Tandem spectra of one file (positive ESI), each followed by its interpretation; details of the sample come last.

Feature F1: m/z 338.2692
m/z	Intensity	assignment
338.2694	10000	precursor
296.2587	2479	C18H34NO2+ (loss of C2H2O)
279.2321	773	C18H31O2+ (loss of C2H5NO)
278.2480	1365	C18H32NO+ (loss of C2H4O2)
261.2215	728	C18H29O+ (loss of C2H7NO2)
238.1803	1000	C14H24NO2+ (loss of C6H12O)
177.1277	552	C12H17O+ (loss of C8H19NO2)
137.1324	505	C10H17+
123.1170	805	C9H15+
121.1015	554
112.1123	739	C7H14N+
109.1013	1349	C8H13+
107.0856	602	C8H11+
100.1122	1859	C6H14N+
95.0856	3406	C7H11+
93.0699	695	C7H9+
81.0701	4182	C6H9+
79.0545	550	C6H7+
Assignment: The ion is C20H36NO3+. Estimated probability 1.00. tR 6.5 min.

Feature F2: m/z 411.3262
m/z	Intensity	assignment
411.3217	2408	precursor
365.2002	839
215.1068	1279	C14H15O2+ (loss of C14H28)
203.1066	939	C13H15O2+
191.1069	867	C12H15O2+
189.1275	750	C13H17O+
189.0910	1678	C12H13O2+
177.0914	765	C11H13O2+
175.1119	1487	C12H15O+
165.0911	912	C10H13O2+
151.0754	3594	C9H11O2+
149.0963	10000	C10H13O+
130.0500	1654
109.1013	1213	C8H13+
95.0856	1908	C7H11+
84.0444	698
83.0857	730	C6H11+
81.0701	1820	C6H9+
Assignment: The ion is C28H43O2+. This ion alone may not settle the call. Estimated probability 0.94. tR 6.6 min.

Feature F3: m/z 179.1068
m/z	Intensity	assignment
179.1068	10000	precursor
164.0837	317	C10H12O2+•
161.0963	2930	C11H13O+ (loss of H2O)
155.9749	484
151.1119	1083	C10H15O+ (loss of CO)
146.9615	284
146.0727	942	C10H10O+•
143.0856	320	C11H11+ (loss of 2 H2O)
137.0961	1067	C9H13O+ (loss of C2H2O)
133.1013	1104
128.9508	466
128.0621	324	C10H8+•
123.1169	1167	C9H15+ (loss of C2O2)
109.1013	739	C8H13+ (loss of C3H2O2)
105.0700	1537	C8H9+ (loss of C3H6O2)
95.0856	558	C7H11+ (loss of C4H4O2)
91.0543	450	C7H7+ (loss of C4H8O2)
81.0701	800	C6H9+ (loss of C5H6O2)
Assignment: The ion is C11H15O2+. Estimated probability 1.00. tR 7.1 min.

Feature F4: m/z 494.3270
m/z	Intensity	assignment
494.3260	10000	precursor
341.2841	4631	C24H37O+ (loss of C7H7NO3)
323.2735	3936	C24H35+ (loss of C7H9NO4)
236.0920	2489	C12H14NO4+
177.1275	1832	C12H17O+
163.1481	1559	C12H19+
154.0500	2114	C7H8NO3+
149.1326	2576	C11H17+
147.1169	1526	C11H15+
136.0394	2700	C7H6NO2+
135.1169	3560
133.1012	1493
121.1013	2983
109.1013	2749	C8H13+
107.0856	2903	C8H11+
95.0856	3557	C7H11+
93.0700	2314	C7H9+
81.0701	3684	C6H9+
Assignment: Ion formula probably C31H44NO4+. Estimated probability 0.81. tR 6.4 min.

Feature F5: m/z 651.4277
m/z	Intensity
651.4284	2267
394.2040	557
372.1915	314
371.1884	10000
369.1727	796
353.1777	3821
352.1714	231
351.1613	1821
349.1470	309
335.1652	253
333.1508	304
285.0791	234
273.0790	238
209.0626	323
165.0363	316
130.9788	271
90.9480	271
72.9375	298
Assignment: Unassigned. tR 7.2 min.

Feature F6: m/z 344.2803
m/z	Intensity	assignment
326.2693	2230	C19H36NO3+ (loss of H2O)
251.2373	519	C17H31O+ (loss of C2H7NO3)
233.2269	741	C17H29+ (loss of C2H9NO4)
149.1328	499	C11H17+ (loss of C8H21NO4)
135.1169	930
121.1013	1113
111.1170	525	C8H15+
109.1014	459	C8H13+
107.0857	587	C8H11+
97.1014	1283	C7H13+
97.0651	361
95.0857	1197	C7H11+
93.0702	662	C7H9+
83.0858	1273	C6H11+
81.0701	1239	C6H9+
79.0546	443	C6H7+
76.0396	10000	C2H6NO2+
71.0859	393
Assignment: The ion is C19H38NO4+. Class: Carboxylic acids and derivatives. Estimated probability 1.00. tR 6.4 min.

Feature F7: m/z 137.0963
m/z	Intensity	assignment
137.0963	10000	precursor
128.9509	626
122.0728	1877	C8H10O+•
121.0651	171	C8H9O+ (loss of CH4)
119.0857	2595	C9H11+ (loss of H2O)
117.0699	123
109.1013	2861	C8H13+ (loss of CO)
109.0650	421	C7H9O+ (loss of C2H4)
107.0858	149
107.0493	380	C7H7O+ (loss of C2H6)
95.0856	2842	C7H11+ (loss of C2H2O)
95.0491	250	C6H7O+ (loss of C3H6)
93.0699	262	C7H9+ (loss of C2H4O)
91.0544	661	C7H7+ (loss of C2H6O)
88.9683	139
83.0495	374	C5H7O+ (loss of C4H6)
81.0701	3828	C6H9+ (loss of C3H4O)
79.0545	528	C6H7+ (loss of C3H6O)
Assignment: The ion is C9H13O+. Estimated probability 1.00. tR 7.1 min.

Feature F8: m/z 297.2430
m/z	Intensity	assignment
279.2322	8633	C18H31O2+ (loss of H2O)
261.2217	3245	C18H29O+ (loss of 2 H2O)
243.2110	2039	C18H27+ (loss of 3 H2O)
165.1275	2310	C11H17O+ (loss of C7H16O2)
163.1483	2062	C12H19+ (loss of C6H14O3)
147.1170	6338	C11H15+ (loss of C7H18O3)
121.1013	2069
119.0857	1543	C9H11+ (loss of C9H22O3)
109.1013	2314	C8H13+ (loss of C10H20O3)
107.0857	1694	C8H11+ (loss of C10H22O3)
105.0700	1677	C8H9+ (loss of C10H24O3)
99.0806	8721	C6H11O+ (loss of C12H22O2)
95.0856	5327	C7H11+
93.0700	2241	C7H9+
83.0858	1561	C6H11+
81.0701	6743	C6H9+
79.0545	1901	C6H7+
71.0859	10000	C5H11+
Assignment: The ion is C18H33O3+. Estimated probability 1.00. tR 6.4 min.

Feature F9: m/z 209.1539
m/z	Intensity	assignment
209.1535	3198	precursor
191.1432	4409	C13H19O+ (loss of H2O)
173.1327	2832	C13H17+ (loss of 2 H2O)
163.1483	972	C12H19+ (loss of CH2O2)
149.1327	8379	C11H17+ (loss of C2H4O2)
147.1170	1644	C11H15+ (loss of C2H6O2)
135.9702	2166
135.0805	1296	C9H11O+ (loss of C4H10O)
131.0856	976	C10H11+ (loss of C3H10O2)
121.1013	1465
117.9596	6621
109.1013	2228	C8H13+ (loss of C5H8O2)
107.0857	4487	C8H11+ (loss of C5H10O2)
95.0856	10000	C7H11+ (loss of C6H10O2)
93.0700	3877	C7H9+ (loss of C6H12O2)
84.9600	980
81.0701	3137	C6H9+ (loss of C7H12O2)
79.0546	955	C6H7+ (loss of C7H14O2)
Assignment: The ion is C13H21O2+. Estimated probability 1.00. tR 6.4 min.

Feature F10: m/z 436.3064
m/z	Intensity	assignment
418.2955	10000	C25H40NO4+ (loss of H2O)
400.2855	504	C25H38NO3+ (loss of 2 H2O)
259.0628	671
250.1078	528	C13H16NO4+ (loss of C12H26O)
247.2424	505	C18H31+ (loss of C7H11NO5)
236.0921	518	C12H14NO4+
154.0500	2384	C7H8NO3+
152.0344	1909	C7H6NO3+
136.0395	5391	C7H6NO2+
121.1014	529
109.1013	711	C8H13+
108.0445	930	C6H6NO+
97.1013	1105	C7H13+
95.0856	1032	C7H11+
93.0699	583	C7H9+
83.0857	1317	C6H11+
81.0701	1080	C6H9+
71.0859	479	C5H11+
Assignment: The ion is C25H42NO5+. Class: Benzene and substituted derivatives. Estimated probability 1.00. tR 6.7 min.

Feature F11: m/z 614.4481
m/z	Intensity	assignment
301.2741	476	C18H37O3+
257.2476	829	C16H33O2+
235.1178	498	C10H19O6+
207.1228	374
177.1125	754	C8H17O4+
147.1016	381
147.0653	891	C6H11O4+
133.0861	1610
131.0702	465	C6H11O3+
117.0911	666	C6H13O2+
103.0754	1128	C5H11O2+
103.0391	10000	C4H7O3+
97.1013	382
89.0598	4817	C4H9O2+
87.0442	1655	C4H7O2+
85.1014	1780	C6H13+
73.0651	517	C4H9O+
71.0859	2189	C5H11+
Assignment: Likely formula C30H60O11 ([M+NH4]+, ion C30H64NO11+). Class: Carboxylic acids and derivatives. Estimated probability 1.00. tR 7.1 min.
Chance of each structure for C30H60O11 [M+NH4]+: 0.52 CCCCCCCCCCCCOCCOCCOCCOCCOCCOCCOCCOCCOCC(=O)O; 0.48 not listed

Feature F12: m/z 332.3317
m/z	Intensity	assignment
332.3315	3965	precursor
214.2533	207
212.2374	1033	C14H30N+ (loss of C9H12)
119.0856	10000	C9H11+
117.0700	298
91.0543	905	C7H7+
Assignment: The ion is C23H42N+. Class: Benzene and substituted derivatives. Estimated probability 1.00. tR 6.5 min.

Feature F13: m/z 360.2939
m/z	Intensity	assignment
360.2902	239	precursor
296.2952	10000	C19H38NO+ (loss of CH4OS)
122.0635	2041	C4H12NOS+
105.0370	277
104.0530	2048	C4H10NS+
95.0857	260
81.0701	274
Assignment: Likely formula C20H41NO2S ([M+H]+, ion C20H42NO2S+). Estimated probability 0.97. tR 7.3 min.
Chance of each structure for C20H41NO2S [M+H]+: 0.15 CCCCCCCCCCCCCCCC(=O)NCCCS(C)=O (in silico); 0.85 not listed

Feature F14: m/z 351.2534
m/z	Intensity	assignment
149.1327	818	C11H17+
147.1167	418	C11H15+
135.1169	2230
133.1012	702
123.1168	509	C9H15+
121.1013	3259
119.0856	923	C9H11+
109.1013	2661	C8H13+
107.0856	4668	C8H11+
105.0700	1289	C8H9+
97.0649	398
95.0856	8047	C7H11+
95.0492	815	C6H7O+
93.0700	8091	C7H9+
91.0543	3691	C7H7+
83.0857	867	C6H11+
81.0701	10000	C6H9+
79.0545	6758	C6H7+
Assignment: The ion is C21H35O4+. Estimated probability 0.96. tR 6.5 min.

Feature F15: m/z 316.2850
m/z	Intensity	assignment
299.2581	10000	C18H35O3+ (loss of NH3)
281.2483	1510	C18H33O2+ (loss of H2O + NH3)
263.2370	2913	C18H31O+ (loss of 2 H2O + NH3)
253.2534	1287	C17H33O+ (loss of CH5NO2)
245.2269	2876	C18H29+ (loss of H9NO3)
161.1329	1117	C12H17+ (loss of C6H21NO3)
141.1273	4517	C9H17O+ (loss of C9H21NO2)
133.1013	1260
123.1169	3164	C9H15+ (loss of C9H23NO3)
111.1167	1903	C8H15+
109.1012	2263	C8H13+
107.0856	1340	C8H11+
97.1012	4070	C7H13+
95.0857	4412	C7H11+
83.0857	3936	C6H11+
81.0701	5469	C6H9+
79.0545	920	C6H7+
71.0859	4988	C5H11+
Assignment: The ion is C18H38NO3+. Class: Fatty Acyls. Estimated probability 1.00. tR 7.2 min.

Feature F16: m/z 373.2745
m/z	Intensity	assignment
373.2738	2225	precursor
355.2635	1152	C24H35O2+ (loss of H2O)
309.2580	698	C23H33+ (loss of CH2O2 + H2O)
191.1067	4026	C12H15O2+ (loss of C12H22O)
177.0911	10000	C11H13O2+ (loss of C13H24O)
175.1118	1395	C12H15O+ (loss of C12H22O2)
163.0755	4004	C10H11O2+
161.0962	2256	C11H13O+
151.0754	497	C9H11O2+
149.0963	795	C10H13O+
147.0805	782	C10H11O+
137.0598	8354	C8H9O2+
121.0649	1034	C8H9O+
109.1013	519	C8H13+
107.0857	535	C8H11+
95.0857	880	C7H11+
93.0700	464	C7H9+
81.0702	1039	C6H9+
Assignment: The ion is C24H37O3+. Estimated probability 1.00. tR 7.1 min.

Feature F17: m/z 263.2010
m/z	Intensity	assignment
263.2009	10000	precursor
245.1903	2301	C17H25O+ (loss of H2O)
227.1797	1997	C17H23+ (loss of 2 H2O)
207.1382	1261	C13H19O2+ (loss of C4H8)
203.1796	1617	C15H23+ (loss of C2H4O2)
149.1327	8135	C11H17+ (loss of C6H10O2)
147.1169	2322	C11H15+ (loss of C6H12O2)
135.1169	3967
133.1012	2153
121.1013	4858
119.0856	1721	C9H11+ (loss of C8H16O2)
109.1013	3496	C8H13+ (loss of C9H14O2)
107.0856	6304	C8H11+ (loss of C9H16O2)
105.0700	1534	C8H9+ (loss of C9H18O2)
95.0857	5176	C7H11+ (loss of C10H16O2)
93.0700	5229	C7H9+ (loss of C10H18O2)
81.0701	3975	C6H9+ (loss of C11H18O2)
79.0545	1600	C6H7+ (loss of C11H20O2)
Assignment: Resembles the [M+H-H2O]+ spectrum of FA 18:3;O (m/z 277.2162); the precursor differs by -CH2. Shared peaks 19, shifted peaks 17. That gives C17H27O2+. Treat the relationship as a lead only. tR 6.3 min.

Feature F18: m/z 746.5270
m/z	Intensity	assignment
746.5243	429	precursor
257.2481	490	C16H33O2+
235.1188	446	C10H19O6+
191.0918	676	C8H15O5+
177.1119	775	C8H17O4+
147.0655	948	C6H11O4+
133.0860	1642
131.0706	508	C6H11O3+
117.0911	976	C6H13O2+
103.0757	765	C5H11O2+
103.0391	10000	C4H7O3+
99.1170	371
97.1014	362
89.0599	5537	C4H9O2+
87.0444	1405	C4H7O2+
85.1013	1702	C6H13+
73.0650	377
71.0861	1899	C5H11+
Assignment: Likely formula C36H72O14 ([M+NH4]+, ion C36H76NO14+). Class: Carboxylic acids and derivatives. Estimated probability 0.98. tR 7.0 min.
Chance of each structure for C36H72O14 [M+NH4]+: 0.49 CCCCCCCCCCCCOCCOCCOCCOCCOCCOCCOCCOCCOCCOCCOCCOCC(=O)O; 0.04 CCCCCCCCCCCCOCCOCCOC(=O)COCCOCCOCCOCCOCCOCCOCCOCCOCCO (in silico); 0.47 not listed

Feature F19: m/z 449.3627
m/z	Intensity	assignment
449.3592	478	precursor
431.3498	440
369.2982	958
205.1225	1621	C13H17O2+
196.0609	233
191.1068	5010	C12H15O2+
177.0909	849	C11H13O2+
165.0909	600	C10H13O2+
163.1121	222
152.0792	222
151.0755	10000	C9H11O2+
149.0967	223
135.0806	381
123.0808	531	C8H11O+
109.1013	218
95.0856	561	C7H11+
81.0702	451	C6H9+
Assignment: The ion is C28H49O4+. Class: Prenol lipids. Estimated probability 0.99. tR 6.9 min.

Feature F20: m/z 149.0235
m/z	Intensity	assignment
149.0235	10000	precursor
121.1012	523
121.0395	519
121.0285	2888	C7H5O2+ (loss of CO)
111.0441	383
107.0857	135
105.0700	259
105.0336	65
93.0700	625
93.0336	475	C6H5O+ (loss of C2O2)
91.0544	151
81.0701	137
79.0545	207
Assignment: The ion is C8H5O3+. Possibly formed in the source. Estimated probability 1.00. tR 6.3 min.

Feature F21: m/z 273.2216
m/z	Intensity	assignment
273.2220	4385	precursor
255.2105	781	C19H27+ (loss of H2O)
147.1167	1113	C11H15+ (loss of C8H14O)
135.1167	751
133.1012	817
121.1012	1951
119.0857	884	C9H11+ (loss of C10H18O)
109.1014	1296	C8H13+ (loss of C11H16O)
107.0857	1010	C8H11+ (loss of C11H18O)
107.0492	6753	C7H7O+ (loss of C12H22)
105.0701	1161	C8H9+ (loss of C11H20O)
95.0856	2854	C7H11+ (loss of C12H18O)
95.0492	4961	C6H7O+ (loss of C13H22)
93.0700	1642	C7H9+ (loss of C12H20O)
91.0543	1044	C7H7+ (loss of C12H22O)
81.0701	3057	C6H9+ (loss of C13H20O)
81.0337	10000	C5H5O+ (loss of C14H24)
79.0545	3821	C6H7+ (loss of C13H22O)
Assignment: The ion is C19H29O+. Estimated probability 1.00. tR 7.2 min.

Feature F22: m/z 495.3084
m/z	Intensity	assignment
477.2977	1373	C24H46O7P+ (loss of H2O)
341.3055	10000	C21H41O3+ (loss of C3H7O5P)
267.2685	263
229.0470	204
155.0105	5449	C3H8O5P+
137.0001	485	C3H6O4P+
123.1170	351
111.1168	231
109.1013	858	C8H13+
98.9843	3430	H4O4P+
97.1014	617	C7H13+
95.0857	1603	C7H11+
85.1014	1315	C6H13+
83.0858	658	C6H11+
81.0701	1190	C6H9+
75.0442	232
71.0859	1901	C5H11+
Assignment: The ion is C24H48O8P+. Class: Glycerophospholipids. Estimated probability 0.93. tR 6.8 min.

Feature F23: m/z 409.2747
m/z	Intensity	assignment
391.3342	3343
221.1538	8131	C14H21O2+ (loss of C13H16O)
177.1640	5469	C13H21+
165.0913	4430	C10H13O2+
159.1177	4436	C12H15+
151.0762	3499	C9H11O2+
147.1169	5218	C11H15+
145.1012	6501	C11H13+
133.1011	7522
121.1013	8215
119.0855	9516	C9H11+
109.1013	8663	C8H13+
107.0856	5507	C8H11+
105.0701	8203	C8H9+
95.0856	10000	C7H11+
95.0492	4227	C6H7O+
93.0700	7749	C7H9+
81.0701	8239	C6H9+
Assignment: The ion is C27H37O3+. Estimated probability 0.99. tR 6.9 min.

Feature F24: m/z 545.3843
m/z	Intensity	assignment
545.3873	10000	precursor
527.3701	2729
211.1327	5039	C12H19O3+
193.1223	5449	C12H17O2+
133.1013	2734
131.0857	2737	C10H11+
121.1016	3826
119.0859	3838	C9H11+
107.0855	4861	C8H11+
105.0698	3350	C8H9+
95.0857	4929	C7H11+
95.0491	3145	C6H7O+
93.0700	7070	C7H9+
91.0544	5562	C7H7+
83.0855	2852	C6H11+
81.0701	6509	C6H9+
81.0337	5728	C5H5O+
79.0545	6064	C6H7+
Assignment: The ion is C33H53O6+. Estimated probability 0.94. tR 6.6 min.

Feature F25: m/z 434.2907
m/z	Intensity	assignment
434.2898	576	precursor
416.2801	1691	C25H38NO4+ (loss of H2O)
299.2586	684	C18H35O3+ (loss of C7H5NO2)
263.2371	567	C18H31O+ (loss of C7H9NO4)
245.2264	700	C18H29+ (loss of C7H11NO5)
154.0500	2529	C7H8NO3+
141.1275	1216	C9H17O+
136.0395	10000	C7H6NO2+
123.1169	859	C9H15+
111.1169	655	C8H15+
109.1013	942	C8H13+
108.0445	796	C6H6NO+
107.0857	540	C8H11+
97.1013	1196	C7H13+
95.0856	1447	C7H11+
83.0857	1287	C6H11+
81.0701	2388	C6H9+
71.0859	1819	C5H11+
Assignment: The ion is C25H40NO5+. Class: Benzene and substituted derivatives. Estimated probability 1.00. tR 7.1 min.

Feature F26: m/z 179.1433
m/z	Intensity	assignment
179.1431	6904	precursor
161.1326	6040	C12H17+ (loss of H2O)
135.1169	2106
133.1013	2196
123.1169	1212	C9H15+ (loss of C3H4O)
123.0806	500	C8H11O+ (loss of C4H8)
121.1012	993
119.0856	2458	C9H11+ (loss of C3H8O)
109.1013	2439	C8H13+ (loss of C4H6O)
107.0856	1113	C8H11+ (loss of C4H8O)
105.0700	2002	C8H9+ (loss of C4H10O)
99.0805	560	C6H11O+ (loss of C6H8)
97.0649	782	C6H9O+ (loss of C6H10)
95.0856	7725	C7H11+ (loss of C5H8O)
93.0700	1727	C7H9+ (loss of C5H10O)
91.0543	1257	C7H7+ (loss of C5H12O)
81.0701	10000	C6H9+ (loss of C6H10O)
79.0545	1250	C6H7+ (loss of C6H12O)
Assignment: The ion is C12H19O+. Estimated probability 1.00. tR 7.2 min.

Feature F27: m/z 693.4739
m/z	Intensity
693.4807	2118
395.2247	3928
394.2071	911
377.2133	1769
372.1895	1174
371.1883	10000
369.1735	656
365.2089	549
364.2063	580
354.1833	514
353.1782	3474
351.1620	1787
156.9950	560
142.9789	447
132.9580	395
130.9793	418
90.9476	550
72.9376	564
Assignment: No confident match or formula. tR 7.2 min.

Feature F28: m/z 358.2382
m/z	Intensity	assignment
358.2384	2532	precursor
285.1487	1107	C18H21O3+ (loss of C4H11N)
161.1329	769	C12H17+ (loss of C10H15NO3)
161.0597	1091	C10H9O2+ (loss of C12H23NO)
147.1170	1104	C11H15+
135.1169	1328
135.0441	10000	C8H7O2+
133.1012	701
131.0493	670	C9H7O+
121.1013	1017
119.0856	734	C9H11+
109.1013	883	C8H13+
107.0857	1054	C8H11+
105.0701	782	C8H9+
95.0856	1677	C7H11+
93.0701	921	C7H9+
86.0966	1266	C5H12N+
81.0701	1722	C6H9+
Assignment: The ion is C22H32NO3+. Class: Benzodioxoles. Estimated probability 1.00. tR 6.6 min.

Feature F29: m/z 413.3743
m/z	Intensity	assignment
413.3742	1714	precursor
395.2944	232
350.3424	595	C23H44NO+ (loss of CH5NO2)
271.2059	385
269.1905	397
251.1798	224
205.1224	630	C13H17O2+
191.1068	1238	C12H15O2+
177.0911	518	C11H13O2+
151.0755	3135	C9H11O2+
147.1130	451	C6H15N2O2+
145.1014	222
130.0864	1038	C6H12NO2+
123.0805	263
109.1014	303
95.0856	535	C7H11+
84.0810	10000	C5H10N+
81.0702	460	C6H9+
Assignment: Likely formula C24H48N2O3 ([M+H]+, ion C24H49N2O3+). Class: Carboxylic acids and derivatives. Estimated probability 0.99. tR 6.4 min.
Chance of each structure for C24H48N2O3 [M+H]+: 0.43 2-amino-6-(octadecanoylamino)hexanoic acid, CCCCCCCCCCCCCCCCCC(=O)NCCCCC(N)C(=O)O; 0.35 Lys-C18:0, CCCCCCCCCCCCCCCCCC(=O)NC(CCCCN)C(=O)O; 0.22 not listed

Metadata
Organisms in the study include: Homo sapiens, Solanum lycopersicum
Acquired on: Q Exactive
Study design: Benchmark dataset of mixtures of four extracts (human serum reference material, two human fecal samples, tomato seedling) combined at defined ratios. Runs were acquired on a Q Exactive under three chromatographic conditions to test ordination methods on gradients of sample proportions.
Group: mixture percent fecal 1_fecal 2_tomato_serum: 20_40_20_20
Extract: 70/30 methanol/water, SPE
Material: mixture of extracts
Method: C18-RTshift chromatography, positive mode, Q Exactive
Dataset: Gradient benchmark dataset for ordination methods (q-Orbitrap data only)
